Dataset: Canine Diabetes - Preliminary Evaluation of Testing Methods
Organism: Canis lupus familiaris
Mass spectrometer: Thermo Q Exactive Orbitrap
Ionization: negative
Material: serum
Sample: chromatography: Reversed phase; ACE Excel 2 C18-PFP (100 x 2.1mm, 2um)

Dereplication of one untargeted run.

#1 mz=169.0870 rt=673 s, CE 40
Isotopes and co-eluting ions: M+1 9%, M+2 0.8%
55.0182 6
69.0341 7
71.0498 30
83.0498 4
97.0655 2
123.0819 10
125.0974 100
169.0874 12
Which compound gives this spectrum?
Composition C9H13O3-; not identified further. This ion alone may not settle the call. Estimated probability 0.98.
Peaks:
55.0182 C3H3O-
69.0341 C4H5O-
71.0498 C4H7O-
83.0498 C5H7O-
123.0819 C8H11O-
125.0974 C8H13O-
169.0874 C9H13O3- (precursor)

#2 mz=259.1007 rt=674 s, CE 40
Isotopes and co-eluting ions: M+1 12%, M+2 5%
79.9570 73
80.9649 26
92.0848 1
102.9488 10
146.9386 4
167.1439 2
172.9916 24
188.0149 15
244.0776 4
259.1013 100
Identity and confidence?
Ion C12H19O4S-, likely [M-H]- of C12H20O4S; structure open. Estimated probability 0.74.
Peaks:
80.9649 HO3S-
172.9916 C6H5O4S-
188.0149 C7H8O4S-•
259.1013 C12H19O4S- (precursor)
Chance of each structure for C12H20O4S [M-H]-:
drilodefensin 1, CCCCCCc1oc(CC)cc1S(=O)(=O)O (0.16)
not listed (0.84)

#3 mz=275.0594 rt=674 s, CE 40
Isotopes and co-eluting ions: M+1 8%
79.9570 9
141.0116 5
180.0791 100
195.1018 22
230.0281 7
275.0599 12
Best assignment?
Ion C11H15O6S-, likely [M-H]- of C11H16O6S; structure open. Estimated probability 1.00.
Peaks:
180.0791 C10H12O3-•
195.1018 C11H15O3-
275.0599 C11H15O6S- (precursor)

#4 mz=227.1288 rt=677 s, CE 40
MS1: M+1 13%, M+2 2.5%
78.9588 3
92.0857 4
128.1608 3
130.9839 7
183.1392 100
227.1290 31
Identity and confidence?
Ion C12H19O4-, likely [M-H]- of C12H20O4; structure open. Estimated probability 0.99.
Peaks:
183.1392 C11H19O2-
227.1290 C12H19O4- (precursor)

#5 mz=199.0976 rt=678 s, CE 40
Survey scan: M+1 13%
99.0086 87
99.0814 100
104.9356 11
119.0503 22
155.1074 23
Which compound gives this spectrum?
Composition C10H15O4-; not identified further. Estimated probability 1.00.
Peaks:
99.0086 C4H3O3-
99.0814 C6H11O-
119.0503 C8H7O-
155.1074 C9H15O2-

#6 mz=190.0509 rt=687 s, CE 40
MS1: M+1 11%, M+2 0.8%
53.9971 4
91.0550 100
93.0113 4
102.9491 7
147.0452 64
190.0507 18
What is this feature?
Composition C10H8NO3-; not identified further. Estimated probability 0.99.
Peaks:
91.0550 C7H7-
147.0452 C9H7O2-
190.0507 C10H8NO3- (precursor)

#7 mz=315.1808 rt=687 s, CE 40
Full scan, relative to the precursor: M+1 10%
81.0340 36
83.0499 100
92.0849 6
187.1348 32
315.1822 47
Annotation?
Ion C16H27O6-, likely [M-H]- of C16H28O6; structure open. Estimated probability 1.00.
Peaks:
81.0340 C5H5O-
83.0499 C5H7O-
187.1348 C10H19O3-
315.1822 C16H27O6- (precursor)
Chance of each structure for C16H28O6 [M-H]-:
O=C(O)CCCCCCCCCOC(=O)CCCCC(=O)O (in silico) (0.16)
not listed (0.84)

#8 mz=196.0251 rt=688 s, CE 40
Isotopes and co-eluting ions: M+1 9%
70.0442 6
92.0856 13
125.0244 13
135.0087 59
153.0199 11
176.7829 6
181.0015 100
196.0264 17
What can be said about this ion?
Ion C8H6NO5-, likely [M-H]- of C8H7NO5; structure open. Estimated probability 0.99.
Peaks:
125.0244 C6H5O3-
153.0199 C7H5O4-
196.0264 C8H6NO5- (precursor)
Chance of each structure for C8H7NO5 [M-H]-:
5-Nitrovanillin, COc1cc(C=O)cc([N+](=O)[O-])c1O (0.57)
not listed (0.43)

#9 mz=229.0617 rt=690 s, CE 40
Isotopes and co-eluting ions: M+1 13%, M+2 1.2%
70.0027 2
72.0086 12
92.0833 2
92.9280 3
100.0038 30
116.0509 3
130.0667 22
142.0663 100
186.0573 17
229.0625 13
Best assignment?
Composition C12H9N2O3-; not identified further. Estimated probability 1.00.
Peaks:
72.0086 C2H2NO2-
100.0038 C3H2NO3-
130.0667 C9H8N-
142.0663 C10H8N-
229.0625 C12H9N2O3- (precursor)

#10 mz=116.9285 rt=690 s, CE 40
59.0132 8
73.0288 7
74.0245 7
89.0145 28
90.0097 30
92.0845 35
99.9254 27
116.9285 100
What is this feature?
No annotation.

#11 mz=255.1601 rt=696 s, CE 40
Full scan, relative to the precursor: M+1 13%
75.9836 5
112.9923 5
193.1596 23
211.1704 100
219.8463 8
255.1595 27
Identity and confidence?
Ion C14H23O4-, likely [M-H]- of C14H24O4; structure open. Estimated probability 0.99.
Peaks:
193.1596 C13H21O-
211.1704 C13H23O2-
255.1595 C14H23O4- (precursor)

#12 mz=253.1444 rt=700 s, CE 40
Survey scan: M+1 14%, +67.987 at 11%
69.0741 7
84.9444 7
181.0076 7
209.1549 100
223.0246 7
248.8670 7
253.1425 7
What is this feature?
Ion C14H21O4-, likely [M-H]- of C14H22O4; structure open. Estimated probability 0.96.
Peaks:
209.1549 C13H21O2-
253.1425 C14H21O4- (precursor)
Chance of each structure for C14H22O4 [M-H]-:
C=C1C(=O)OC(CCCCCCCC)C1C(=O)O (0.35)
not listed (0.65)
